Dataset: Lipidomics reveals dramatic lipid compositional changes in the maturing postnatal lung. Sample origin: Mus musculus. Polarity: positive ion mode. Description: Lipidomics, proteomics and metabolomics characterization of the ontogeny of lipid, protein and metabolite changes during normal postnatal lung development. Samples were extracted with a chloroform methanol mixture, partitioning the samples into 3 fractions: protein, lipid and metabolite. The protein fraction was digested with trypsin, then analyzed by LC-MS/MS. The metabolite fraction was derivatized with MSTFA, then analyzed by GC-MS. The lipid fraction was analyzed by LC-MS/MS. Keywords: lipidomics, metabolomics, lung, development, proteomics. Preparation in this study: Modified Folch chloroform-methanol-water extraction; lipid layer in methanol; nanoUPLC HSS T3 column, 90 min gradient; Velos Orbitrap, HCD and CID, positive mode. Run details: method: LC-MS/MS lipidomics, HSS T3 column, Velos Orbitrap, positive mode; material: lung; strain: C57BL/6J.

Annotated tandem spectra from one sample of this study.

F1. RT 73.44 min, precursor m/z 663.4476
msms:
- [607.3869, 10, "C38H56O4P+ (C4H8 lost)"]
- [551.3246, 53, "C34H48O4P+"]
- [495.2630, 100, "C30H40O4P+"]
- [439.2003, 17, "C26H32O4P+"]
Interpretation: Level 2: Tris(2,4-di-tert-butylphenyl)phosphate | C42H63O4P | [M+H]+ | CC(C)(C)c1ccc(OP(=O)(Oc2ccc(C(C)(C)C)cc2C(C)(C)C)Oc2ccc(C(C)(C)C)cc2C(C)(C)C)c(C(C)(C)C)c1. Class: Organic phosphoric acids and derivatives.

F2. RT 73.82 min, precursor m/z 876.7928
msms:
- [603.5294, 67, "C39H71O4+"]
- [579.5283, 15]
- [577.5142, 100, "C37H69O4+"]
- [576.5013, 6]
- [575.4995, 18, "C37H67O4+"]
- [265.2506, 17, "C18H33O+"]
- [247.2404, 6, "C18H31+"]
- [239.2348, 7, "C16H31O+"]
- [149.1313, 4, "C11H17+"]
- [137.1313, 4, "C10H17+"]
- [135.1159, 9, "C10H15+"]
- [123.1161, 7, "C9H15+"]
- [121.1005, 8, "C9H13+"]
- [109.1005, 14, "C8H13+"]
- [97.1006, 7, "C7H13+"]
- [95.0850, 17, "C7H11+"]
Interpretation: [M+NH4]+ of TG 52:2, C55H102O6 (rule-based lipid annotation).

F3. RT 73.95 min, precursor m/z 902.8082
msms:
- [605.5452, 30, "C39H73O4+"]
- [603.5298, 100, "C39H71O4+"]
- [602.5152, 5]
- [601.5151, 28, "C39H69O4+"]
- [339.2866, 5, "C21H39O3+"]
- [265.2507, 19, "C18H33O+"]
- [263.2351, 5, "C18H31O+"]
- [247.2403, 6, "C18H31+"]
- [184.0720, 5]
- [149.1315, 5, "C11H17+"]
- [135.1158, 9, "C10H15+"]
- [123.1160, 7, "C9H15+"]
- [121.1004, 10, "C9H13+"]
- [111.1162, 5, "C8H15+"]
- [109.1005, 11, "C8H13+"]
- [97.1007, 9, "C7H13+"]
- [95.0850, 18, "C7H11+"]
Interpretation: Lipid: TG 54:3 (C57H104O6, [M+NH4]+).

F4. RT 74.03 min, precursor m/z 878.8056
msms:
- [605.5445, 99, "C39H73O4+"]
- [604.5342, 19]
- [603.5267, 6]
- [581.5364, 4]
- [580.5370, 5]
- [579.5281, 100]
- [578.5189, 38]
- [577.5148, 99, "C37H69O4+"]
- [576.5017, 5]
- [267.2678, 6]
- [266.2544, 6]
- [265.2515, 17, "C18H33O+"]
- [239.2353, 10, "C16H31O+"]
- [184.0721, 33]
- [137.1315, 7, "C10H17+"]
- [135.1161, 11, "C10H15+"]
- [123.1161, 13, "C9H15+"]
- [121.1004, 9, "C9H13+"]
- [111.1164, 7, "C8H15+"]
- [109.1006, 24, "C8H13+"]
- [97.1007, 17, "C7H13+"]
- [95.0850, 30, "C7H11+"]
Interpretation: [M+NH4]+ of TG 52:1, C55H104O6 (rule-based lipid annotation).

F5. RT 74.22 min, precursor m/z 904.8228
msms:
- [631.5613, 6, "C41H75O4+"]
- [607.5575, 11]
- [606.5466, 4]
- [605.5449, 100, "C39H73O4+"]
- [604.5341, 18]
- [603.5297, 64, "C39H71O4+"]
- [577.5142, 6, "C37H69O4+"]
- [265.2507, 17, "C18H33O+"]
- [247.2401, 7, "C18H31+"]
- [184.0720, 16]
- [149.1314, 6, "C11H17+"]
- [137.1313, 4, "C10H17+"]
- [135.1159, 10, "C10H15+"]
- [123.1162, 9, "C9H15+"]
- [121.1003, 9, "C9H13+"]
- [111.1162, 5, "C8H15+"]
- [109.1005, 16, "C8H13+"]
- [97.1007, 9, "C7H13+"]
- [95.0850, 20, "C7H11+"]
Interpretation: Level 3: TG 54:2 | C57H106O6 | [M+NH4]+.

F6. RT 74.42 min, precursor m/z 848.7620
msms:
- [831.6685, 10]
- [603.5567, 7]
- [577.5006, 22]
- [576.2800, 5]
- [575.4975, 100, "C37H67O4+"]
- [551.4878, 40]
- [549.5224, 23, "C36H69O3+"]
Interpretation: Ion formula C53H102NO6+; adduct and structure open. Class: Glycerolipids.

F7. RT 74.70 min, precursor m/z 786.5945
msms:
- [768.5835, 15, "C44H83NO7P+ (H2O lost)"]
- [184.9421, 5]
- [184.0223, 100, "C7H6NO5+"]
Interpretation: Best ion formula, uncertain: C44H85NO8P+. Class: Glycerophospholipids.

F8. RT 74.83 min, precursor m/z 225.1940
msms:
- [225.1944, 100, "C13H25N2O+ (precursor)"]
- [208.1680, 14, "C13H22NO+ (NH3 lost)"]
- [207.1840, 14, "C13H23N2+ (H2O lost)"]
- [207.1477, 3]
- [182.1526, 25, "C11H20NO+ (C2H5N lost)"]
- [179.1529, 2, "C11H19N2+ (C2H6O lost)"]
- [168.1371, 23, "C10H18NO+ (C3H7N lost)"]
- [165.1361, 2]
- [164.1423, 5, "C11H18N+ (C2H7NO lost)"]
- [151.1218, 2, "C9H15N2+ (C4H10O lost)"]
- [150.1266, 3, "C10H16N+ (C3H9NO lost)"]
- [142.1217, 1, "C8H16NO+ (C5H9N lost)"]
- [139.1108, 2, "C9H15O+ (C4H10N2 lost)"]
- [138.1267, 2, "C9H16N+ (C4H9NO lost)"]
- [125.0953, 10, "C8H13O+"]
- [124.1113, 11, "C8H14N+"]
- [122.0957, 4, "C8H12N+"]
- [113.0590, 1]
- [110.0956, 1, "C7H12N+"]
- [108.0799, 1, "C7H10N+"]
Interpretation: Ion C13H25N2O+, likely [M+H]+ of C13H24N2O; structure open.
